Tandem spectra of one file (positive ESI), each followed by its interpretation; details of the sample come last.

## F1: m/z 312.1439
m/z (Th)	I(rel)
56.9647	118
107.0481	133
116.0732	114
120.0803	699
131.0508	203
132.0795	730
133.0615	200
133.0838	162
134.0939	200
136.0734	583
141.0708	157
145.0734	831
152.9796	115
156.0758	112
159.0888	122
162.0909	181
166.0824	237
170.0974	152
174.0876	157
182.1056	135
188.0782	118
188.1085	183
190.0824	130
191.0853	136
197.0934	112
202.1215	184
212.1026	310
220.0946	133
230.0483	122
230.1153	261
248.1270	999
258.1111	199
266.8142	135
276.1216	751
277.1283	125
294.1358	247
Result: Composition C15H22NO6+; not identified further. Estimated probability 0.97. RT = 1.0 min.
Peak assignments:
  277.1283 = C15H19NO4+•
  276.1216 = C15H18NO4+
  258.1111 = C15H16NO3+
  248.1270 = C14H18NO3+
  212.1026 = C11H16O4+•
  202.1215 = C13H16NO+
  162.0909 = C10H12NO+
  132.0795 = C9H10N+
  120.0803 = C8H10N+
  107.0481 = C7H7O+

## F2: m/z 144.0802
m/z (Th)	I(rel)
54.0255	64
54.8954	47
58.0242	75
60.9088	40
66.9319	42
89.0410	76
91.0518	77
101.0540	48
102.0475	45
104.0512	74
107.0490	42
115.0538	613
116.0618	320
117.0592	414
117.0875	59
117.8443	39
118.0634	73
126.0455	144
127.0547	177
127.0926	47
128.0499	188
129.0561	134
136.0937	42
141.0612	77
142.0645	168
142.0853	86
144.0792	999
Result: Composition C10H10N+; not identified further. Likely class: Indoles and derivatives. Estimated probability 1.00. RT = 1.4 min.
Peak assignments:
  144.0792 = precursor
  129.0561 = C9H7N+•
  128.0499 = C9H6N+
  127.0547 = C10H7+
  126.0455 = C10H6+•
  116.0618 = C9H8+•
  115.0538 = C9H7+

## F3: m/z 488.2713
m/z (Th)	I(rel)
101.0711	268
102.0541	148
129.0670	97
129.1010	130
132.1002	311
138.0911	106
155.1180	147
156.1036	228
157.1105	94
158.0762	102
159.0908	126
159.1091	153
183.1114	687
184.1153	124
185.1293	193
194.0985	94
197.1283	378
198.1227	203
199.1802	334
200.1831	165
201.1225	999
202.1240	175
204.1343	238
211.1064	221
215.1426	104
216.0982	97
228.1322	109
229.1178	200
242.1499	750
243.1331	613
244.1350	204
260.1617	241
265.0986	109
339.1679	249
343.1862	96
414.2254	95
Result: C21H38N5O8+; most likely C21H37N5O8 as [M+H]+. No structure assigned. Estimated probability 0.95. RT = 3.2 min.
Peak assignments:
  343.1862 = C16H27N2O6+
  243.1331 = C11H19N2O4+
  242.1499 = C11H20N3O3+
  229.1178 = C10H17N2O4+
  228.1322 = C10H18N3O3+
  215.1426 = C15H19O+
  211.1064 = C10H15N2O3+
  204.1343 = C8H18N3O3+
  201.1225 = C9H17N2O3+
  199.1802 = C11H23N2O+
  198.1227 = C9H16N3O2+
  197.1283 = C10H17N2O2+
  183.1114 = C9H15N2O2+
  159.0908 = C10H11N2+
  155.1180 = C8H15N2O+
  138.0911 = C8H12NO+
  129.1010 = C6H13N2O+
  102.0541 = C4H8NO2+
  101.0711 = C4H9N2O+

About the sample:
The study covers: Homo sapiens, Rattus norvegicus
Acquired on: maXis
Preparation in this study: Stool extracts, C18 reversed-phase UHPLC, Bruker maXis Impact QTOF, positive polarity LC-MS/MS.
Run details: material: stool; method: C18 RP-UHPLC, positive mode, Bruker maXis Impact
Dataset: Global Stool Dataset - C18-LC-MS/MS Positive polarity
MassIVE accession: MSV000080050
